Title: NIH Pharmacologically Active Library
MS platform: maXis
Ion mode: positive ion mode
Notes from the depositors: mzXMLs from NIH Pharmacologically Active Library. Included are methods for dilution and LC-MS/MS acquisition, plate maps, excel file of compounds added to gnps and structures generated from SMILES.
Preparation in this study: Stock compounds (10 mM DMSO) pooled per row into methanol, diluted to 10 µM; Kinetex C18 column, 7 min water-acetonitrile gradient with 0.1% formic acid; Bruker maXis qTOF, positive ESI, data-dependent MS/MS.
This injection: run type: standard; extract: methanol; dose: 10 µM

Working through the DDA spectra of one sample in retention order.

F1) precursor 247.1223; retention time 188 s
# Tall
232.100 / 247.123 [precursor] / 231.090 [C16H11N2+]
# Medium
205.085 / 245.107 / 204.073 / 193.227 / 233.102 / 107.071 / 199.794 / 194.771 / 243.094
# Short
141.166 / 171.102 / 186.932 / 199.066 / 124.127 / 134.020
Annotation: Ion formula C17H15N2+; adduct and structure open.
Structure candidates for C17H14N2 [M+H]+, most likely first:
  Olivacine, Cc1nccc2c(C)c3[nH]c4ccccc4c3cc12 0.10
  Ellipticine, Cc1c2ccncc2c(C)c2c1[nH]c1ccccc12 0.08
  none of these 0.82

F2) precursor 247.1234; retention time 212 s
# Tall
232.100 / 231.092 [C16H11N2+] / 247.123 [precursor]
# Medium
233.103
# Short
245.107 / 205.088 / 204.081 [C15H10N+]
Annotation: Likely formula C17H14N2 ([M+H]+, ion C17H15N2+). Likely class: Indoles and derivatives.
Structure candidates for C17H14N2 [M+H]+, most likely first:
  Ellipticine, Cc1c2cc[nH]cc2c(C)c2c1nc1ccccc12 0.27
  Olivacine, Cc1nccc2c(C)c3[nH]c4ccccc4c3cc12 0.11
  none of these 0.62

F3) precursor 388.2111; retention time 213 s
# Tall
195.065 [C10H11O4+ (piece *C(=O)c1cc(OC)c(OC)c(OC)c1)]
# Medium
154.063 [C11H8N+] / 198.050 / 131.086 [C10H11+]
# Short
213.076 [C10H13O5+ (piece *OC(=O)c1cc(OC)c(OC)c(OC)c1)] / 124.052 / 98.097 [C6H12N+] / 91.053 [C7H7+] / 152.048 [C11H6N+] / 139.074 [C8H11O2+] / 116.065 / 196.071 / 155.067 / 151.038 [C8H7O3+] / 137.025 / 167.078 / 245.022 / 138.070
Annotation: C22H29NO5, seen as [M+H]+; assigned to Trimebutine, CCC(COC(=O)c1cc(OC)c(OC)c(OC)c1)(c1ccccc1)N(C)C. Likely class: Benzene and substituted derivatives.
Structure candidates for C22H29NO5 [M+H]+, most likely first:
  Trimebutine, CCC(COC(=O)c1cc(OC)c(OC)c(OC)c1)(c1ccccc1)N(C)C 0.97
  none of these 0.03

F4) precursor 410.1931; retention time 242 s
# Tall
147.103 [C7H15O3+] / 176.145 [C12H18N+ (piece *CC(CC)(c1ccccc1)N(C)C)] / 146.097 [C10H12N+] / 177.146 / 131.085 [C10H11+]
# Medium
133.092 / 317.031 / 196.926 / 254.908 / 132.081 [C9H10N+] / 178.150 / 104.059 / 147.137 [C8H19O2+] / 260.130 [C15H18NO3+] / 100.863 / 156.178 / 255.124 [C13H19O5+] / 144.073
Annotation: C22H29NO5, seen as [M+Na]+; assigned to Trimebutine, CCC(COC(=O)c1cc(OC)c(OC)c(OC)c1)(c1ccccc1)N(C)C. Likely class: Benzene and substituted derivatives. Another ion of the same compound would help confirm this.

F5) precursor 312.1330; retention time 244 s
# Tall
253.087 [C11H14ClN4O+ (piece *C(=O)c1nc(Cl)c(N2CCCCCC2)nc1N)] / 183.067 [C9H12ClN2+] / 185.065 / 271.091
# Medium
129.022 [C5H6ClN2+] / 184.072 / 260.133 / 131.017 / 198.129 / 272.095 / 254.089 / 247.114 / 232.103 / 161.079 / 242.148 / 130.029 / 141.020 [C6H6ClN2+] / 171.013
Annotation: C12H18ClN7O, seen as [M+H]+; assigned to 5-(N,N-Hexamethylene)amiloride, N=C(N)NC(=O)c1nc(Cl)c(N2CCCCCC2)nc1N. Likely class: Diazines.
Structure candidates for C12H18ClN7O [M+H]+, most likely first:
  5-(N,N-Hexamethylene)amiloride, N=C(N)NC(=O)c1nc(Cl)c(N2CCCCCC2)nc1N 1.00
  none of these 0.00

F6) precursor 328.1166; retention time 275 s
# Tall
191.070 [C11H11O3+] / 163.076 [C10H11O2+]
# Medium
148.052 / 132.056 / 120.055 / 192.073 / 105.033 [C7H5O+] / 147.046 / 133.028 [C8H5O2+] / 133.065 [C9H9O+]
# Short
119.049 [C8H7O+] / 160.053 / 118.040 / 176.044 / 103.054 [C8H7+] / 193.073 / 164.080
Annotation: Ion formula C18H18NO5+; adduct and structure open.

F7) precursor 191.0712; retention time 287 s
# Tall
117.033 [C8H5O+] / 132.057 / 119.050 [C8H7O+] / 102.048 / 133.029 [C8H5O2+] / 148.049 / 147.045 [C9H7O2+] / 105.036 / 91.055 [C7H7+] / 163.075 [C10H11O2+] / 118.043 / 103.054 [C8H7+] / 131.051
# Medium
133.061 / 130.043 / 191.071 [precursor] / 89.040 [C7H5+] / 121.007
Annotation: Ion formula C11H11O3+; adduct and structure open. May be an in-source fragment.
